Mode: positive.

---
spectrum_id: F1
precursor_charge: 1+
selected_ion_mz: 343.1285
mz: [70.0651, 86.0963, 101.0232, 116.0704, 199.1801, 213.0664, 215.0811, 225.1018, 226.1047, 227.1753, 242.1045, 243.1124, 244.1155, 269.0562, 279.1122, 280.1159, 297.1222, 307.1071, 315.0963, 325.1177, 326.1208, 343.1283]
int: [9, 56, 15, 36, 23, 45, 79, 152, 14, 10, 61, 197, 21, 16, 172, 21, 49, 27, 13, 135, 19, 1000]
ion: ["C4H8N+", "C5H12N+", "C4H5O3+", "C5H10NO2+", null, "C12H9N2O2+ (loss of C6H10O3)", "C12H11N2O2+ (loss of C6H8O3)", "C14H13N2O+ (loss of C4H6O4)", null, null, "C14H14N2O2+•", "C14H15N2O2+ (loss of C4H4O3)", null, "C14H9N2O4+ (loss of C4H10O)", "C17H15N2O2+ (loss of CH2O2 + H2O)", null, "C17H17N2O3+ (loss of CH2O2)", "C18H15N2O3+ (loss of 2 H2O)", "C16H15N2O5+ (loss of C2H4)", "C18H17N2O4+ (loss of H2O)", null, "C18H19N2O5+ (precursor)"]
-> Ion C18H19N2O5+, likely [M+H]+ of C18H18N2O5; structure open. (p = 0.76). It comes off at 155 s.

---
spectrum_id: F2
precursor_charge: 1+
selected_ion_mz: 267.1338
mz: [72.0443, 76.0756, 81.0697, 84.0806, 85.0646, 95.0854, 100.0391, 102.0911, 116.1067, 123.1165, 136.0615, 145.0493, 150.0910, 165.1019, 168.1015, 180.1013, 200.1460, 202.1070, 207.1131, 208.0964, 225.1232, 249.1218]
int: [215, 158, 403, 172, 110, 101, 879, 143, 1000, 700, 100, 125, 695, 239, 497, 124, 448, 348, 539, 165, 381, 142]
ion: ["C3H6NO+ (loss of C10H13NO3)", "C3H10NO+ (loss of C10H9NO3)", "C6H9+ (loss of C7H10N2O4)", "C5H10N+ (loss of C8H9NO4)", "C5H9O+ (loss of C8H10N2O3)", "C7H11+ (loss of C6H8N2O4)", "C4H6NO2+ (loss of C9H13NO2)", "C5H12NO+ (loss of C8H7NO3)", "C6H14NO+ (loss of C7H5NO3)", "C9H15+ (loss of C4H4N2O4)", null, "C6H9O4+ (loss of C7H10N2)", "C9H12NO+ (loss of C4H7NO3)", "C9H13N2O+ (loss of C4H6O3)", "C9H14NO2+ (loss of C4H5NO2)", "C10H14NO2+ (loss of C3H5NO2)", null, "C9H16NO4+ (loss of C4H3N)", "C11H15N2O2+ (loss of C2H4O2)", "C11H14NO3+ (loss of C2H5NO)", "C11H17N2O3+ (loss of C2H2O)", null]
-> Ion C13H19N2O4+, likely [M+H]+ of C13H18N2O4; structure open. (p = 0.77). It comes off at 184 s.

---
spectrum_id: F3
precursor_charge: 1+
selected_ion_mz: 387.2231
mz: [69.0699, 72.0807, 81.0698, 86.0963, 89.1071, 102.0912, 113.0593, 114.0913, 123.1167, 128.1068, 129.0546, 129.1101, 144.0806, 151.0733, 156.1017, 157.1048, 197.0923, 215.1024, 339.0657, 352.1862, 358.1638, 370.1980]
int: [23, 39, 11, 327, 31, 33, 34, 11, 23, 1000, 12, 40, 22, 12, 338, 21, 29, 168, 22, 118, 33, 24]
ion: [null, null, null, "C5H12N+", null, null, null, null, null, "C7H14NO+", null, null, null, null, "C8H14NO2+", null, null, "C9H15N2O4+ (loss of C8H16N2O2)", null, "C17H26N3O5+ (loss of H2O + NH3)", null, null]
-> Ion C17H31N4O6+, likely [M+NH4]+ of C17H27N3O6; structure open. (p = 0.95). It comes off at 191 s.

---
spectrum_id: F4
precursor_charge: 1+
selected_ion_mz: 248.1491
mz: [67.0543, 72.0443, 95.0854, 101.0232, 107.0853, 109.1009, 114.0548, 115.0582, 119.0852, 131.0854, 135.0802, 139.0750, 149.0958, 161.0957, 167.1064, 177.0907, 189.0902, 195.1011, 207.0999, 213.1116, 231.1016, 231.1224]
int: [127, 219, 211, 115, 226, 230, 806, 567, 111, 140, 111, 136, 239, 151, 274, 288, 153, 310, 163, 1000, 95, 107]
ion: ["C5H7+ (loss of C6H15NO5)", null, "C7H11+ (loss of C4H11NO5)", "C4H5O3+ (loss of C7H17NO2)", "C8H11+ (loss of C3H11NO5)", "C8H13+ (loss of C3H9NO5)", null, null, "C9H11+ (loss of C2H11NO5)", "C10H11+ (loss of CH11NO5)", "C9H11O+ (loss of C2H11NO4)", "C8H11O2+ (loss of C3H11NO3)", "C10H13O+ (loss of CH9NO4)", null, "C10H15O2+ (loss of CH7NO3)", "C11H13O2+ (loss of H9NO3)", null, "C11H15O3+ (loss of 2 H2O + NH3)", null, "C11H17O4+ (loss of H2O + NH3)", null, "C11H19O5+ (loss of NH3)"]
-> Composition C11H22NO5+; not identified further. (p = 1.00). It comes off at 202 s.

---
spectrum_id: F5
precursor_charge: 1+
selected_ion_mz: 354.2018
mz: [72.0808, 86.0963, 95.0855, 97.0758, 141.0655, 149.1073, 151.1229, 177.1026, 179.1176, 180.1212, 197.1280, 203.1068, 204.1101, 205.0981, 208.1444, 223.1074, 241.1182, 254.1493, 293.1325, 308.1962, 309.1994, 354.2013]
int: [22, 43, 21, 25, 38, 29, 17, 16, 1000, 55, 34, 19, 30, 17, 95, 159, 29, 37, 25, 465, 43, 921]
ion: [null, "C5H12N+", null, null, null, null, null, null, "C10H15N2O+ (loss of C7H13NO4)", null, null, null, null, null, "C11H18N3O+ (loss of C6H10O4)", "C11H15N2O3+ (loss of C6H13NO2)", null, null, null, "C16H26N3O3+ (loss of CH2O2)", null, "C17H28N3O5+ (precursor)"]
-> Formula C17H27N3O5 ([M+H]+), rings plus double bonds: 6. No structure assigned. It comes off at 216 s.

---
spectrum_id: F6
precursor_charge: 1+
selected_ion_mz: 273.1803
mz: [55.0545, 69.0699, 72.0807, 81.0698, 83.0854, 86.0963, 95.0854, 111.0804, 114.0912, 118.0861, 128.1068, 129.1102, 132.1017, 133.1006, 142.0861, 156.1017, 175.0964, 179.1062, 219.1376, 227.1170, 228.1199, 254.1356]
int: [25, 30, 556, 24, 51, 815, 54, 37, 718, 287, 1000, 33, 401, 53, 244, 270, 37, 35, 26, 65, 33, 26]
ion: [null, null, "C4H10N+", null, "C6H11+ (loss of C7H14N2O4)", "C5H12N+ (loss of C8H13NO4)", "C7H11+ (loss of C6H14N2O4)", null, "C6H12NO+ (loss of C7H13NO3)", "C5H12NO2+ (loss of C8H13NO2)", "C7H14NO+ (loss of C6H11NO3)", null, "C6H14NO2+ (loss of C7H11NO2)", "C10H13+ (loss of C3H12N2O4)", "C7H12NO2+ (loss of C6H13NO2)", "C8H14NO2+ (loss of C5H11NO2)", null, null, null, null, null, null]
-> Composition C13H25N2O4+; not identified further. Class: Carboxylic acids and derivatives. (p = 1.00). It comes off at 217 s.

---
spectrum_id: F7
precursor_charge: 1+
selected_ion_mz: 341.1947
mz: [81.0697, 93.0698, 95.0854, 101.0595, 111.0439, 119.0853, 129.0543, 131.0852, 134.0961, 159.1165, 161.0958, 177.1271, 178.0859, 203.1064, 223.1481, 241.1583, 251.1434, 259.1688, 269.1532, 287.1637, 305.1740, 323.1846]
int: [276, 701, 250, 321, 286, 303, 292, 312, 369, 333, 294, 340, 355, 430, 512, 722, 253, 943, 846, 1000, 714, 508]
ion: ["C6H9+", "C7H9+", "C7H11+", "C5H9O2+", "C6H7O2+", "C9H11+", "C6H9O3+", "C10H11+", null, "C12H15+ (loss of C6H14O6)", "C11H13O+ (loss of C7H16O5)", "C12H17O+ (loss of C6H12O5)", null, null, "C17H19+ (loss of CH10O6)", "C17H21O+ (loss of CH8O5)", "C18H19O+ (loss of H10O5)", "C17H23O2+ (loss of CH6O4)", "C18H21O2+ (loss of H8O4)", "C18H23O3+ (loss of 3 H2O)", "C18H25O4+ (loss of 2 H2O)", "C18H27O5+ (loss of H2O)"]
-> Composition C18H29O6+; not identified further. (p = 0.99). It comes off at 224 s.

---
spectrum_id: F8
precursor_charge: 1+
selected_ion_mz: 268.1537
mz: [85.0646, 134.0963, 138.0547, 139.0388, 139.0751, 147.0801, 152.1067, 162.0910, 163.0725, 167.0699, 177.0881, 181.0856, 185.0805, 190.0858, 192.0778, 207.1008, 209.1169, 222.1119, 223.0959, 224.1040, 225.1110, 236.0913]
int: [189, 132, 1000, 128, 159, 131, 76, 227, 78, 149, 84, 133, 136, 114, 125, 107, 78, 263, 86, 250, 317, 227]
ion: ["C5H9O+ (loss of C9H13NO3)", null, null, "C7H7O3+ (loss of C7H15NO)", "C8H11O2+ (loss of C6H11NO2)", "C10H11O+ (loss of C4H11NO3)", "C9H14NO+ (loss of C5H8O3)", "C10H12NO+ (loss of C4H10O3)", null, "C9H11O3+ (loss of C5H11NO)", null, "C10H13O3+ (loss of C4H9NO)", "C9H13O4+ (loss of C5H9N)", "C11H12NO2+ (loss of C3H10O2)", "C11H12O3+•", "C12H15O3+ (loss of C2H7NO)", "C12H17O3+ (loss of C2H5NO)", "C12H16NO3+ (loss of C2H6O)", "C12H15O4+ (loss of C2H7N)", "C12H16O4+•", "C12H17O4+ (loss of C2H5N)", null]
-> Composition C14H22NO4+; not identified further. (p = 1.00). It comes off at 229 s.

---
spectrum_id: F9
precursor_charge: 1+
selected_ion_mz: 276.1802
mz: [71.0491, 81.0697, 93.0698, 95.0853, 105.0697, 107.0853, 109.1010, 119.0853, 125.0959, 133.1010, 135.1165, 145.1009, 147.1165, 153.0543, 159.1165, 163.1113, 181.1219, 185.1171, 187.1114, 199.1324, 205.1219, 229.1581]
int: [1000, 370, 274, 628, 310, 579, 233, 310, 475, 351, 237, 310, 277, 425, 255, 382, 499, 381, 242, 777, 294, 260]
ion: ["C4H7O+", "C6H9+ (loss of C7H17NO5)", "C7H9+ (loss of C6H17NO5)", "C7H11+ (loss of C6H15NO5)", "C8H9+ (loss of C5H17NO5)", "C8H11+ (loss of C5H15NO5)", "C8H13+ (loss of C5H13NO5)", "C9H11+ (loss of C4H15NO5)", "C8H13O+ (loss of C5H13NO4)", "C10H13+ (loss of C3H13NO5)", "C10H15+ (loss of C3H11NO5)", "C11H13+ (loss of C2H13NO5)", "C11H15+ (loss of C2H11NO5)", null, "C12H15+ (loss of CH11NO5)", "C11H15O+ (loss of C2H11NO4)", "C11H17O2+ (loss of C2H9NO3)", "C10H17O3+ (loss of C3H9NO2)", "C13H15O+ (loss of H11NO4)", "C11H19O3+ (loss of C2H7NO2)", "C13H17O2+ (loss of H9NO3)", null]
-> Ion C13H26NO5+, likely [M+NH4]+ of C13H22O5; structure open. (p = 0.93). It comes off at 248 s.

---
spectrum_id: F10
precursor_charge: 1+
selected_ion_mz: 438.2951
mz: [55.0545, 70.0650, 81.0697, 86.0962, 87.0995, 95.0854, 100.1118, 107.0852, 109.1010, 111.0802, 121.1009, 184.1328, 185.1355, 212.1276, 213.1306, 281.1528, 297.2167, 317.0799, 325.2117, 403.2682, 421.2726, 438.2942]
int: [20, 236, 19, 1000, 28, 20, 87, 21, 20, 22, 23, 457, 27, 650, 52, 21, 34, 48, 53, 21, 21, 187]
ion: [null, "C4H8N+", null, "C5H12N+", null, null, "C6H14N+", null, null, null, null, "C10H18NO2+", null, "C11H18NO3+", null, null, null, null, "C17H29N2O4+ (loss of C6H11NO)", null, null, "C23H40N3O5+ (precursor)"]
-> Ion C23H40N3O5+, likely [M+H]+ of C23H39N3O5; structure open. Class: Peptidomimetics. (p = 0.81). It comes off at 265 s.

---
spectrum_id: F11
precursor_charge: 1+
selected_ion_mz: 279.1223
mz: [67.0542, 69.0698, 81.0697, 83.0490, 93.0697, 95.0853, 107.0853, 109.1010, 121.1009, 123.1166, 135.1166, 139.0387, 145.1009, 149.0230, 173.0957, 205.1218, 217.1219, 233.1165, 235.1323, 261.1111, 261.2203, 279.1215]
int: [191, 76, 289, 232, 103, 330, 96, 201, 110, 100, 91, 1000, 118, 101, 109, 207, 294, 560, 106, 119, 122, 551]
ion: ["C5H7+", "C5H9+", "C6H9+ (loss of C9H10O5)", "C5H7O+ (loss of C10H12O4)", "C7H9+ (loss of C8H10O5)", "C7H11+ (loss of C8H8O5)", "C8H11+ (loss of C7H8O5)", "C8H13+ (loss of C7H6O5)", null, "C9H15+ (loss of C6H4O5)", "C10H15+ (loss of C5H4O5)", "C7H7O3+ (loss of C8H12O2)", "C11H13+ (loss of C4H6O5)", "C8H5O3+ (loss of C7H14O2)", "C12H13O+ (loss of C3H6O4)", "C13H17O2+ (loss of C2H2O3)", "C14H17O2+ (loss of CH2O3)", "C14H17O3+ (loss of CH2O2)", "C14H19O3+ (loss of CO2)", "C15H17O4+ (loss of H2O)", null, "C15H19O5+ (precursor)"]
-> Composition C15H19O5+; not identified further. (p = 1.00). It comes off at 274 s.

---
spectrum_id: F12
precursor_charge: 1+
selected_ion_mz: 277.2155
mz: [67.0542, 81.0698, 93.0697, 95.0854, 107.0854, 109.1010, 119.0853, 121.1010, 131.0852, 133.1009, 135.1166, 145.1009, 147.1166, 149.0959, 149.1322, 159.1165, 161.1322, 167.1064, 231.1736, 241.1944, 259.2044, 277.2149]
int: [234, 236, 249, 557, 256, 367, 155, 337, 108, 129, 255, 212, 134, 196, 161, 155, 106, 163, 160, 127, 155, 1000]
ion: [null, "C6H9+ (loss of C12H20O2)", "C7H9+ (loss of C11H20O2)", "C7H11+ (loss of C11H18O2)", "C8H11+ (loss of C10H18O2)", "C8H13+ (loss of C10H16O2)", "C9H11+ (loss of C9H18O2)", null, "C10H11+ (loss of C8H18O2)", "C10H13+ (loss of C8H16O2)", "C10H15+ (loss of C8H14O2)", "C11H13+ (loss of C7H16O2)", "C11H15+ (loss of C7H14O2)", "C10H13O+ (loss of C8H16O)", "C11H17+ (loss of C7H12O2)", "C12H15+ (loss of C6H14O2)", "C12H17+ (loss of C6H12O2)", "C10H15O2+ (loss of C8H14)", "C16H23O+ (loss of C2H6O)", "C18H25+ (loss of 2 H2O)", "C18H27O+ (loss of H2O)", "C18H29O2+ (precursor)"]
-> [M+H-H2O]+ of FA 18:3;O, C18H30O3; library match, given at the level the spectrum supports. The places of the oxygens and of any double bond are not determined. (fatty acid). It comes off at 290 s.

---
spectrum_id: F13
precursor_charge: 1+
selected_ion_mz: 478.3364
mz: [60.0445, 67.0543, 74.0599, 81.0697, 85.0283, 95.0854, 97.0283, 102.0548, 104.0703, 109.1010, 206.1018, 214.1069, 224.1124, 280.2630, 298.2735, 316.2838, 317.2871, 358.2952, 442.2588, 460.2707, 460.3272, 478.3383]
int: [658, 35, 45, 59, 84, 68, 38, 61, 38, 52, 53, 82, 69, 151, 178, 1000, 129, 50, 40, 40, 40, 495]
ion: ["C2H6NO+", null, "C3H8NO+", "C6H9+", "C4H5O2+", "C7H11+", null, "C4H8NO2+", null, "C8H13+", "C8H16NO5+", "C10H16NO4+", "C8H18NO6+", "C18H34NO+ (loss of C6H14O7)", "C18H36NO2+ (loss of C6H12O6)", "C18H38NO3+ (loss of C6H10O5)", null, "C20H40NO4+ (loss of C4H8O4)", null, null, null, "C24H48NO8+ (precursor)"]
-> Composition C24H48NO8+; not identified further. Class: Sphingolipids. (p = 0.96). It comes off at 320 s.

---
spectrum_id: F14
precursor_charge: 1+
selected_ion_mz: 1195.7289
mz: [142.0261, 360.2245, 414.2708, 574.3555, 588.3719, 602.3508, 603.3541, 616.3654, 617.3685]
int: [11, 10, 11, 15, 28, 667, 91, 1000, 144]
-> No confident match or formula. It comes off at 326 s.

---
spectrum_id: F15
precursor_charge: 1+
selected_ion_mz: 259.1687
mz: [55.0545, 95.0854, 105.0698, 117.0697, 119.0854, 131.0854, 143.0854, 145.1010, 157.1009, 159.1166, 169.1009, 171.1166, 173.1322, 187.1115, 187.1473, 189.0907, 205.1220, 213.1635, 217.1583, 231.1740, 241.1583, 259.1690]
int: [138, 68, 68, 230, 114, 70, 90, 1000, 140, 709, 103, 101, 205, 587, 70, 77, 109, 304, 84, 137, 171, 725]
ion: ["C4H7+", "C7H11+ (loss of C10H12O2)", "C8H9+ (loss of C9H14O2)", "C9H9+ (loss of C8H14O2)", "C9H11+ (loss of C8H12O2)", "C10H11+ (loss of C7H12O2)", "C11H11+ (loss of C6H12O2)", "C11H13+ (loss of C6H10O2)", "C12H13+ (loss of C5H10O2)", "C12H15+ (loss of C5H8O2)", "C13H13+ (loss of C4H10O2)", "C13H15+ (loss of C4H8O2)", "C13H17+ (loss of C4H6O2)", "C13H15O+ (loss of C4H8O)", "C14H19+ (loss of C3H4O2)", "C12H13O2+ (loss of C5H10)", "C13H17O2+ (loss of C4H6)", "C16H21+ (loss of CH2O2)", "C15H21O+ (loss of C2H2O)", "C16H23O+ (loss of CO)", "C17H21O+ (loss of H2O)", "C17H23O2+ (precursor)"]
-> Composition C17H23O2+; not identified further. (p = 0.99). It comes off at 333 s.

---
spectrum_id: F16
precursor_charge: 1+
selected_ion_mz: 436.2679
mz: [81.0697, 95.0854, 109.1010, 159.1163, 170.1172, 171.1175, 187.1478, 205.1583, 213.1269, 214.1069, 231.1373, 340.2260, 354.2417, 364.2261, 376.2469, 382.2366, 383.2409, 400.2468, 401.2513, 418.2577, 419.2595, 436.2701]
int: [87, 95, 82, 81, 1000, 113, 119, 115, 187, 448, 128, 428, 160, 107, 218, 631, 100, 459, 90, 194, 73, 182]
ion: ["C6H9+", "C7H11+", "C8H13+", "C12H15+", "C9H16NO2+", "C13H15+", "C14H19+", "C14H21O+", "C15H17O+", "C10H16NO4+", "C15H19O2+", "C22H30NO2+ (loss of C2H8O4)", "C23H32NO2+ (loss of CH6O4)", "C24H30NO2+ (loss of H8O4)", "C22H34NO4+ (loss of C2H4O2)", "C24H32NO3+ (loss of 3 H2O)", null, "C24H34NO4+ (loss of 2 H2O)", null, "C24H36NO5+ (loss of H2O)", null, "C24H38NO6+ (precursor)"]
-> Ion C24H38NO6+, likely [M+H]+ of C24H37NO6; structure open. (p = 0.76). It comes off at 339 s.

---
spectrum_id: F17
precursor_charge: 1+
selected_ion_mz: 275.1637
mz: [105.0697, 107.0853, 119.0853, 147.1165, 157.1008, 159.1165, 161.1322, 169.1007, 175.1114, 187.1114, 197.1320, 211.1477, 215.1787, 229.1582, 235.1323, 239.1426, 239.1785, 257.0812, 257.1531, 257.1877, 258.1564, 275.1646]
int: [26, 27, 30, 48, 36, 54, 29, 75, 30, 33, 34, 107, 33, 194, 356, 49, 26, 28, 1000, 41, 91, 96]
ion: [null, null, null, "C11H15+ (loss of C6H8O3)", null, "C12H15+ (loss of C5H8O3)", null, "C13H13+ (loss of C4H10O3)", null, null, null, "C16H19+ (loss of CH2O2 + H2O)", null, "C16H21O+ (loss of CH2O2)", "C14H19O3+ (loss of C3H4)", "C17H19O+ (loss of 2 H2O)", null, null, "C17H21O2+ (loss of H2O)", null, null, "C17H23O3+ (precursor)"]
-> Ion C17H23O3+, likely [M+H]+ of C17H22O3; structure open. (p = 0.85). It comes off at 348 s.

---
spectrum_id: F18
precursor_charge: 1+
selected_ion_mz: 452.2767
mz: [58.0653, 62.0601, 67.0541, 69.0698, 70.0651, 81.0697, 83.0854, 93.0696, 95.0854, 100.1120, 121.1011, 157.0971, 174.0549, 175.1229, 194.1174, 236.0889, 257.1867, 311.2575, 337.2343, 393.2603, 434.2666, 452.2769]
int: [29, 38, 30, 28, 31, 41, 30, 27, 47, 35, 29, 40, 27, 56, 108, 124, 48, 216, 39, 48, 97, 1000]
ion: ["C3H8N+", "C2H8NO+", "C5H7+", "C5H9+", "C4H8N+", "C6H9+", "C6H11+", "C7H9+", "C7H11+", "C6H14N+", null, null, "C10H8NO2+", null, "C11H16NO2+", null, null, "C19H35O3+ (loss of C2H8NO4P)", null, null, "C21H41NO6P+ (loss of H2O)", "C21H43NO7P+ (precursor)"]
-> Fragments are those of a lysophosphatidylethanolamine. Mass fits LPE 16:1, C21H42NO7P, as [M+H]+. It comes off at 359 s.

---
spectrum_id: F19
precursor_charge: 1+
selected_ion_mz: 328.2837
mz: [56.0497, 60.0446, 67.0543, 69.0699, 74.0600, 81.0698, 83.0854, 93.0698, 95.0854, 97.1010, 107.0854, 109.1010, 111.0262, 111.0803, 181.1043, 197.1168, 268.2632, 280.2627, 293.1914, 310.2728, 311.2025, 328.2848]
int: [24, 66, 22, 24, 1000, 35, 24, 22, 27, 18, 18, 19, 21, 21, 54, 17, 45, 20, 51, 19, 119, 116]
ion: ["C3H6N+", "C2H6NO+", "C5H7+", "C5H9+", "C3H8NO+", "C6H9+", "C6H11+", "C7H9+", "C7H11+", "C7H13+", "C8H11+", "C8H13+", null, null, null, null, null, null, null, "C19H36NO2+ (loss of H2O)", null, "C19H38NO3+ (precursor)"]
-> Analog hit: 3-hydroxyhexadecanoyl serine | CCCCCCCCCCCCCC(O)CC(=O)NC(CO)C(=O)O | [M+H]+ | delta -31.9898 | -O2. Formula C19H37NO3, [M+H]+. The link is tentative. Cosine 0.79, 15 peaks. It comes off at 359 s.

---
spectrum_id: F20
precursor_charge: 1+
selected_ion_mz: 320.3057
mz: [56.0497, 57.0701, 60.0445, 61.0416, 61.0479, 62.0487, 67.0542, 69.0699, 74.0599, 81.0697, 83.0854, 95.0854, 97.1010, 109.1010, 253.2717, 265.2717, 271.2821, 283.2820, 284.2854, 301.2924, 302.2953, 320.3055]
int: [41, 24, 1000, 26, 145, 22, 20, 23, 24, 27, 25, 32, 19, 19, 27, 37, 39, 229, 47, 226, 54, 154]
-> No confident match or formula. It comes off at 359 s.

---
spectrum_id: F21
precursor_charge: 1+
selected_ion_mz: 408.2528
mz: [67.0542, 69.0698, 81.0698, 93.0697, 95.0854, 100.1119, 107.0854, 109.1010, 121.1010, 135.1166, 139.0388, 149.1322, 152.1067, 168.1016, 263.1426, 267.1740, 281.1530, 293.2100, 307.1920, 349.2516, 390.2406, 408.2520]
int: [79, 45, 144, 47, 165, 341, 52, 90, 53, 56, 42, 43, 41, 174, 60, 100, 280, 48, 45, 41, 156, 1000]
ion: ["C5H7+", "C5H9+", "C6H9+", "C7H9+", "C7H11+", "C6H14N+", "C8H11+", "C8H13+", null, "C10H15+", "C7H7O3+", "C11H17+", "C9H14NO+", "C9H14NO2+", "C19H19O+ (loss of C7H15NO2)", "C19H23O+ (loss of C7H11NO2)", "C19H21O2+ (loss of C7H13NO)", "C18H29O3+ (loss of C8H5N)", "C21H25NO+•", "C25H33O+ (loss of CHNO2)", "C26H32NO2+ (loss of H2O)", "C26H34NO3+ (precursor)"]
-> Precursor ion composition C26H34NO3+; no structure assigned. It comes off at 389 s.

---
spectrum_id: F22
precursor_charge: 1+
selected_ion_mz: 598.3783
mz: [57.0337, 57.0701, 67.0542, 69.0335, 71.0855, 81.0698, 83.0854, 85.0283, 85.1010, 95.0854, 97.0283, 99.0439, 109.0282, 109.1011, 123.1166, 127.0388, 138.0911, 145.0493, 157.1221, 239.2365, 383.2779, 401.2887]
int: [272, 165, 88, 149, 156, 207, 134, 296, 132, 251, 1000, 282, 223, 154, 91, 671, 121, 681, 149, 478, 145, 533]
ion: ["C3H5O+", "C4H9+", "C5H7+", "C4H5O+", "C5H11+", "C6H9+", "C6H11+", "C4H5O2+", "C6H13+", "C7H11+", "C5H5O2+", "C5H7O2+", "C6H5O2+", "C8H13+", "C9H15+", "C6H7O3+", null, "C6H9O4+", "C9H17O2+", "C16H31O+", null, "C22H41O6+ (loss of C6H15NO6)"]
-> Ion C28H56NO12+, likely [M+NH4]+ of C28H52O12; structure open. (p = 0.97). It comes off at 396 s.

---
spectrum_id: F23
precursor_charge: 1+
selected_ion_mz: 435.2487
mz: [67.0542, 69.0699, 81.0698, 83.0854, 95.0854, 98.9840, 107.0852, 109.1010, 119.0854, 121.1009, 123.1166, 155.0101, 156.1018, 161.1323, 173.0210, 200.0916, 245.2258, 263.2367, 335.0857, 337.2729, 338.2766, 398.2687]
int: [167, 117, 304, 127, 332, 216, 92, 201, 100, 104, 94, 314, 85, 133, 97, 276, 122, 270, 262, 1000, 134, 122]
ion: ["C5H7+", "C5H9+", "C6H9+", "C6H11+", "C7H11+", "H4O4P+", "C8H11+", "C8H13+", "C9H11+", null, "C9H15+", "C3H8O5P+", null, "C12H17+", "C3H10O6P+", null, "C18H29+ (loss of C3H11O7P)", "C18H31O+ (loss of C3H9O6P)", null, "C21H37O3+ (loss of H3PO4)", null, null]
-> Ion C21H40O7P+, likely [M+H]+ of C21H39O7P; structure open. Class: Glycerophospholipids. (p = 0.91). It comes off at 396 s.

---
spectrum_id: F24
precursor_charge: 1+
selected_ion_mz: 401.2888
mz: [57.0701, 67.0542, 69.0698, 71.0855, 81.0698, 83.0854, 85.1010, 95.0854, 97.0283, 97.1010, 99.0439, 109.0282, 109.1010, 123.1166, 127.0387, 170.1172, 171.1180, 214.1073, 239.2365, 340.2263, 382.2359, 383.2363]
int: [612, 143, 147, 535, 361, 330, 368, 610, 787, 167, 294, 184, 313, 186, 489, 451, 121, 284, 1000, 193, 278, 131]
ion: ["C4H9+", "C5H7+", "C5H9+", "C5H11+", "C6H9+", "C6H11+", "C6H13+", "C7H11+", "C5H5O2+", "C7H13+", "C5H7O2+", "C6H5O2+", "C8H13+", "C9H15+", "C6H7O3+", null, null, null, "C16H31O+ (loss of C6H10O5)", null, null, null]
-> Composition C22H41O6+; not identified further. (p = 1.00). It comes off at 399 s.

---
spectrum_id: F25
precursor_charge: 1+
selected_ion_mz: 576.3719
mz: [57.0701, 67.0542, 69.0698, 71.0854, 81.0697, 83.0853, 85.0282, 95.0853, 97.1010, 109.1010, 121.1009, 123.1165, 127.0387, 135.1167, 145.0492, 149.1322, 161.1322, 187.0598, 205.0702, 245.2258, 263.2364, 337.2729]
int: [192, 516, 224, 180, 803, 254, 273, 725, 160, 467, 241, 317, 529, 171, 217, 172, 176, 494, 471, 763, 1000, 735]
ion: ["C4H9+", "C5H7+", "C5H9+", "C5H11+", "C6H9+", "C6H11+", "C4H5O2+", "C7H11+", "C7H13+", "C8H13+", null, "C9H15+", "C6H7O3+", "C10H15+", "C6H9O4+", "C11H17+", "C12H17+", "C8H11O5+", "C8H13O6+", "C18H29+", "C18H31O+", "C21H37O3+"]
-> Ion C29H54NO10+, likely [M+NH4]+ of C29H50O10; structure open. Class: Glycerolipids. (p = 0.99). It comes off at 422 s.
Possible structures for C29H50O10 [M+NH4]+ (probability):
  0.19 CCCCCC=CCC=CCCCCCCCC(=O)OCC(O)COC1OC(COC(C)=O)C(O)C(O)C1O (in silico)
  0.81 other

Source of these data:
Organism: Alternaria
MS platform: Q Exactive
Extract: ethyl acetate
Material: fungal culture extract
Method: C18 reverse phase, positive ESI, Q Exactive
Time: 3 weeks
Study: Chemical and Genetic Fungal Diversity
Tags: LCMS, ALTERNARIA
Repository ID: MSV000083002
